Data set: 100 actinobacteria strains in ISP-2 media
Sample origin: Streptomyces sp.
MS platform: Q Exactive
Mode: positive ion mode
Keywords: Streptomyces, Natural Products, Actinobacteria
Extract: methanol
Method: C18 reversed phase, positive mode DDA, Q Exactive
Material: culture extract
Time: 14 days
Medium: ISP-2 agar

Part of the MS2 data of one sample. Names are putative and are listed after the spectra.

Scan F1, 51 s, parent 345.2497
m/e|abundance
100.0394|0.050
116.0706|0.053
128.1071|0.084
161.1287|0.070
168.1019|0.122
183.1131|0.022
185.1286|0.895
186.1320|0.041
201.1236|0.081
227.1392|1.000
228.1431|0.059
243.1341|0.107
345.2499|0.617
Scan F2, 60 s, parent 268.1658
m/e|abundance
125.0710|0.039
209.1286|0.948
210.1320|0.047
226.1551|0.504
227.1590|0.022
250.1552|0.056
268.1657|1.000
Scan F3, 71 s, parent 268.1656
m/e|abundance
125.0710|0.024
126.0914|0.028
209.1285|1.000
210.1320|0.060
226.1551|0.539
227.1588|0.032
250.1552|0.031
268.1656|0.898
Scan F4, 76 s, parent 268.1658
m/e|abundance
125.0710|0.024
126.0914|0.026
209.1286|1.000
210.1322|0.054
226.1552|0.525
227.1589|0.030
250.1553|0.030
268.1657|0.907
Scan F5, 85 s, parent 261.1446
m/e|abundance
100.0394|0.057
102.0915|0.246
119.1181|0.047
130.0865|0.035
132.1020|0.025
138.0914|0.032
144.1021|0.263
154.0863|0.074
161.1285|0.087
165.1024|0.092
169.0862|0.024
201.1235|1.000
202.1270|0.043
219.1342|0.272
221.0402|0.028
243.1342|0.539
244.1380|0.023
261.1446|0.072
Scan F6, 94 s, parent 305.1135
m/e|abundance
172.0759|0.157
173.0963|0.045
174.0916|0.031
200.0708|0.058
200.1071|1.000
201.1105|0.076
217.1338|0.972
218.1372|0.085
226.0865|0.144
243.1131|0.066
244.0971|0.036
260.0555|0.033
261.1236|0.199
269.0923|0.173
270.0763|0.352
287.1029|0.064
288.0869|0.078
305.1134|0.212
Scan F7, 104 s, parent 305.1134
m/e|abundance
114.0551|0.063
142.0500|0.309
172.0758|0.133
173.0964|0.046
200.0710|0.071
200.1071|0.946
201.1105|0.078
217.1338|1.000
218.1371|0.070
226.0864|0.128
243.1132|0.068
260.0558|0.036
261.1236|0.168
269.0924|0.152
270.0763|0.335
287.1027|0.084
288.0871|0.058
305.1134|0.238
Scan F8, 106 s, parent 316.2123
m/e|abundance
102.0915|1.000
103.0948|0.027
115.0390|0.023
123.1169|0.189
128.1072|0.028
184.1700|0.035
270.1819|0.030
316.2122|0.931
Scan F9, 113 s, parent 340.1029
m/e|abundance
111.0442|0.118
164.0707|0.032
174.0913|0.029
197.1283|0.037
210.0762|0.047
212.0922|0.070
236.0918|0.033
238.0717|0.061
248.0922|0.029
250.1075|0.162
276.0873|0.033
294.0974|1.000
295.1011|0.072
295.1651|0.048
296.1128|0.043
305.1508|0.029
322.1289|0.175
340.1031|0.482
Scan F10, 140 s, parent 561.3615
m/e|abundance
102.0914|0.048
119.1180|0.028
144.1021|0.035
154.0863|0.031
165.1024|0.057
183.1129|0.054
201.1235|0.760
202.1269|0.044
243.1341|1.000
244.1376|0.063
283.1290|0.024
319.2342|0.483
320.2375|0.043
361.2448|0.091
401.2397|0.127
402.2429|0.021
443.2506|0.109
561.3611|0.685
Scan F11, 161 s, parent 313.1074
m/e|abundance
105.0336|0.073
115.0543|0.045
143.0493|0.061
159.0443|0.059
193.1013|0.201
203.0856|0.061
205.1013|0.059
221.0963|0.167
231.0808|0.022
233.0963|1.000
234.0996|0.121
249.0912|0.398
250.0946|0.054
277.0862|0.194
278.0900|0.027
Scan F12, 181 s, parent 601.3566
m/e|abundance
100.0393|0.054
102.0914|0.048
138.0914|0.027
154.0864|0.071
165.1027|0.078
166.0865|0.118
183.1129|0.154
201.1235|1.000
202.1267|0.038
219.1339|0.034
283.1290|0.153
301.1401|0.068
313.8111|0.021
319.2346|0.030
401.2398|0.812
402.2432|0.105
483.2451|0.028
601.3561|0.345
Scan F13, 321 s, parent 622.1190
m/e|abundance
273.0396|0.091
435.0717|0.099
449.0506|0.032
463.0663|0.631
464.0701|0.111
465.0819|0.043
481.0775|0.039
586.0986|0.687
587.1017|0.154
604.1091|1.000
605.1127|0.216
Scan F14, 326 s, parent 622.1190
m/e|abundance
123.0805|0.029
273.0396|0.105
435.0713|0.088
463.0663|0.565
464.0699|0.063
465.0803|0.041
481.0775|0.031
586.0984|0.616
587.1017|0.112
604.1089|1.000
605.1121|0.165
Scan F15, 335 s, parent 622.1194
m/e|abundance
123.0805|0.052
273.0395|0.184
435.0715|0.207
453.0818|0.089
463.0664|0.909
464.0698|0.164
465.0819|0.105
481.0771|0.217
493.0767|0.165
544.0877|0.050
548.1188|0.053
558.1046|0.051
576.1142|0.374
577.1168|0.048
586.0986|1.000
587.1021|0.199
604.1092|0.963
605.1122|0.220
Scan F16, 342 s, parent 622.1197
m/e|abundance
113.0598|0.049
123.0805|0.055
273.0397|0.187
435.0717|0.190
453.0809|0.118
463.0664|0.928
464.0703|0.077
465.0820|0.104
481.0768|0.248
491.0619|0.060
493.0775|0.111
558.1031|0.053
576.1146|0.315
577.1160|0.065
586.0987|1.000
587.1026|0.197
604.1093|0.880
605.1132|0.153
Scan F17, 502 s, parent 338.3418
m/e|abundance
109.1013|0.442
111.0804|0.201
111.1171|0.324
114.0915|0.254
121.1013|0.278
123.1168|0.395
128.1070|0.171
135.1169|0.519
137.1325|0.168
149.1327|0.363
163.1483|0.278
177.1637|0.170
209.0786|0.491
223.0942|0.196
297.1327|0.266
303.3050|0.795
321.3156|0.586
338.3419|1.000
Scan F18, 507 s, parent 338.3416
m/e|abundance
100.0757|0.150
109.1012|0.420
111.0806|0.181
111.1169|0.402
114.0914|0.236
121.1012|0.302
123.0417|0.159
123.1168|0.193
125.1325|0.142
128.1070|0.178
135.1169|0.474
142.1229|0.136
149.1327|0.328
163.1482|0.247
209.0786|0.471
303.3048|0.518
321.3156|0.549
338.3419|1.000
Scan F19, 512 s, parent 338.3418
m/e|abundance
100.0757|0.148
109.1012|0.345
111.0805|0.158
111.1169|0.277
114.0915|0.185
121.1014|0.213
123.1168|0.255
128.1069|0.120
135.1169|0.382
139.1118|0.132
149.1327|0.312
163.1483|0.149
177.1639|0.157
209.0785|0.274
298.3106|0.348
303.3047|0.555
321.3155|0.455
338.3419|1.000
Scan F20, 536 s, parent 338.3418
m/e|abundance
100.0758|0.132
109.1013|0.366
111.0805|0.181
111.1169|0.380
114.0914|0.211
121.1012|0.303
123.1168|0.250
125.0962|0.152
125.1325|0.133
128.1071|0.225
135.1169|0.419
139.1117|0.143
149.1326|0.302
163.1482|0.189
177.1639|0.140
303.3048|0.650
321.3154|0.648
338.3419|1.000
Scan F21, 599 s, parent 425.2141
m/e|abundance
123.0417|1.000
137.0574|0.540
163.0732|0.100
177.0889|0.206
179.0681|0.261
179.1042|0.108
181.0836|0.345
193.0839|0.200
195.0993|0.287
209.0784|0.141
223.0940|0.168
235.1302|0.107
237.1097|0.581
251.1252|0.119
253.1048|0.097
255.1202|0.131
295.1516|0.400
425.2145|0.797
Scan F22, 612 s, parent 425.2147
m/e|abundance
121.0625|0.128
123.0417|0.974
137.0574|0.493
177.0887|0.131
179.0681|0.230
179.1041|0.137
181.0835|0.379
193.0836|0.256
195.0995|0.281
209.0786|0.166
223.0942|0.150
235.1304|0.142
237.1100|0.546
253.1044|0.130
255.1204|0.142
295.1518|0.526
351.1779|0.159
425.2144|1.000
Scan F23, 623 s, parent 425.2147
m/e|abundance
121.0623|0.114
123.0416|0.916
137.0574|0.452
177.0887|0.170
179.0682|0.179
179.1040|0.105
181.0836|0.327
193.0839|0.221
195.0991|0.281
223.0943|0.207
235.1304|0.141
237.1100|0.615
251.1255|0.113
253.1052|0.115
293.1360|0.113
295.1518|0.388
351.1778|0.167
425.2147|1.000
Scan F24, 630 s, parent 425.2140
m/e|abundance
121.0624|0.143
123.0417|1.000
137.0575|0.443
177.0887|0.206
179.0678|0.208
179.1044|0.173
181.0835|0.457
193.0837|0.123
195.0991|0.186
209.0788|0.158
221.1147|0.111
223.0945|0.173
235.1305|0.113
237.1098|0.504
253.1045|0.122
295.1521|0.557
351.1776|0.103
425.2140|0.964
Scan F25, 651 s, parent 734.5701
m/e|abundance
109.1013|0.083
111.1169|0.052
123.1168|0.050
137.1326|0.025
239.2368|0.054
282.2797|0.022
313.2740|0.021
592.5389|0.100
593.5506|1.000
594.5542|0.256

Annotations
F1 (345.2497): Fragment formulas: 227.1392 C11H19N2O3+, 185.1286 C9H17N2O2+. Likely formula C16H32N4O4 ([M+H]+, ion C16H33N4O4+). Estimated probability 0.97.
Chance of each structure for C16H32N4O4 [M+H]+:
  0.19 CC(=O)NCCCCCNC(=O)CCC(=O)N(O)CCCCCN (in silico)
  0.81 other
F2 (268.1658): Fragment formulas: 250.1552 C13H20N3O2+, 226.1551 C11H20N3O2+, 209.1286 C11H17N2O2+, 125.0710 C6H9N2O+. Likely formula C13H21N3O3 ([M+H]+, ion C13H22N3O3+). Likely class: Carboxylic acids and derivatives. Estimated probability 0.94.
Chance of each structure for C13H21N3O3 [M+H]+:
  0.21 CC(=O)NCCCCC1NC(=O)C2CCCN2C1=O (in silico)
  0.79 other
F3 (268.1656): Composition C13H22N3O3+; not identified further. Likely class: Carboxylic acids and derivatives.
F4 (268.1658): Composition C13H22N3O3+; not identified further. Likely class: Carboxylic acids and derivatives. Estimated probability 1.00.
F5 (261.1446): Main product ions: 243.1342 C11H19N2O4+, 219.1342 C9H19N2O4+, 201.1235 C9H17N2O3+, 144.1021 C7H14NO2+. Likely formula C11H20N2O5 ([M+H]+, ion C11H21N2O5+). Likely class: Fatty Acyls. Estimated probability 0.99.
Chance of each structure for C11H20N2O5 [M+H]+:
  0.20 CC(=O)N(O)CCCCCNC(=O)CCC(=O)O (in silico)
  0.80 other
F6 (305.1135): Fragment formulas: 270.0763 C15H12NO4+, 261.1236 C14H17N2O3+, 217.1338 C13H17N2O+, 200.1071 C13H14NO+. Composition C15H17N2O5+; not identified further. Estimated probability 0.93.
F7 (305.1134): Composition C15H17N2O5+; not identified further.
F8 (316.2123): Main product ions: 123.1169 C9H15+, 102.0915 C5H12NO+. Likely formula C16H29NO5 ([M+H]+, ion C16H30NO5+). Likely class: Fatty Acyls. Estimated probability 0.90.
Chance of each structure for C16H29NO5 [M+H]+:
  0.11 COC(=O)CCC(=O)OCCN1C(C)(C)CC(O)CC1(C)C
  0.03 CC1(C)CC(OC(=O)CCCC(=O)O)CC(C)(C)N1CCO (in silico)
  0.03 COC(=O)CCC(=O)OC1CC(C)(C)N(CCO)C(C)(C)C1 (in silico)
  0.83 other
F9 (340.1029): Peaks explained: 294.0974 C14H16NO6+, 250.1075 C13H16NO4+, 212.0922 C10H14NO4+, 111.0442 C6H7O2+. Likely formula C15H17NO8 ([M+H]+, ion C15H18NO8+). Likely class: Carboxylic acids and derivatives. Estimated probability 0.85.
F10 (561.3615): C25H48N6O8, seen as [M+H]+. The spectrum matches deferoxamine, CC(=O)N(O)CCCCCNC(=O)CCC(=O)N(O)CCCCCNC(=O)CCC(=O)N(O)CCCCCN (MSI level 2). Compound class: Organic acids and derivatives / Carboxylic acids and derivatives.
F11 (313.1074): Likely formula C18H16O5 ([M+H]+, ion C18H17O5+).
F12 (601.3566): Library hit: deferrioxamine E; C27H48N6O9; [M+H]+; O=C1CCC(=O)N(O)CCCCCNC(=O)CCC(=O)N(O)CCCCCNC(=O)CCC(=O)N(O)CCCCCN1. Compound class: Phenylpropanoids and polyketides > Macrolactams.
F13 (622.1190): Likely formula C30H23NO14 ([M+H]+, ion C30H24NO14+).
F14 (622.1190): Main product ions: 604.1089 C30H22NO13+, 586.0984 C30H20NO12+, 463.0663 C24H15O10+. Likely formula C30H23NO14 ([M+H]+, ion C30H24NO14+). Estimated probability 0.91.
F15 (622.1194): Likely formula C30H23NO14 ([M+H]+, ion C30H24NO14+).
F16 (622.1197): Main product ions: 586.0987 C30H20NO12+, 463.0664 C24H15O10+. Likely formula C30H23NO14 ([M+H]+, ion C30H24NO14+). Estimated probability 0.92.
F17 (338.3418): Losses: H3N (ammonia) to 321.3156. [M+H]+ of C22H43NO. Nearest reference: FA 22:1 amide; the fit is partial. Double-bond position and branching are not determined. Compound class: fatty acid amide.
F18 (338.3416): The precursor loses H3N (ammonia) to 321.3156. C22H43NO, [M+H]+: FA 22:1 amide or an isomer (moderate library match). Class: fatty acid amide.
F19 (338.3418): C22H43NO, [M+H]+: FA 22:1 amide or an isomer (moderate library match). The chain is known only by its carbons and double bonds. (fatty acid amide)
F20 (338.3418): Losses: H3N (ammonia) to 321.3154. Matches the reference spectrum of FA 22:1 amide: C22H43NO, ion [M+H]+. Class: fatty acid amide.
F21 (425.2141): Likely formula C20H34O8 ([M+Na]+, ion C20H34NaO8+).
F22 (425.2147): Assigned ions: 237.1100 C11H18NaO4+, 123.0417 C5H8NaO2+. Likely formula C20H34O8 ([M+Na]+, ion C20H34NaO8+). Estimated probability 0.91.
F23 (425.2147): Likely formula C20H34O8 ([M+Na]+, ion C20H34NaO8+).
F24 (425.2140): Main product ions: 295.1521 C14H24NaO5+, 237.1098 C11H18NaO4+, 181.0835 C8H14NaO3+, 123.0417 C5H8NaO2+. Likely formula C20H34O8 ([M+Na]+, ion C20H34NaO8+). Estimated probability 0.91.
F25 (734.5701): Fragments: 593.5506 C38H73O4+, 239.2368 C16H31O+, 111.1169 C8H15+, 109.1013 C8H13+. PE 35:0, C40H80NO8P, [M+H]+; phosphatidylethanolamine by its class-specific fragments. Sum composition; the individual chains are not resolved.
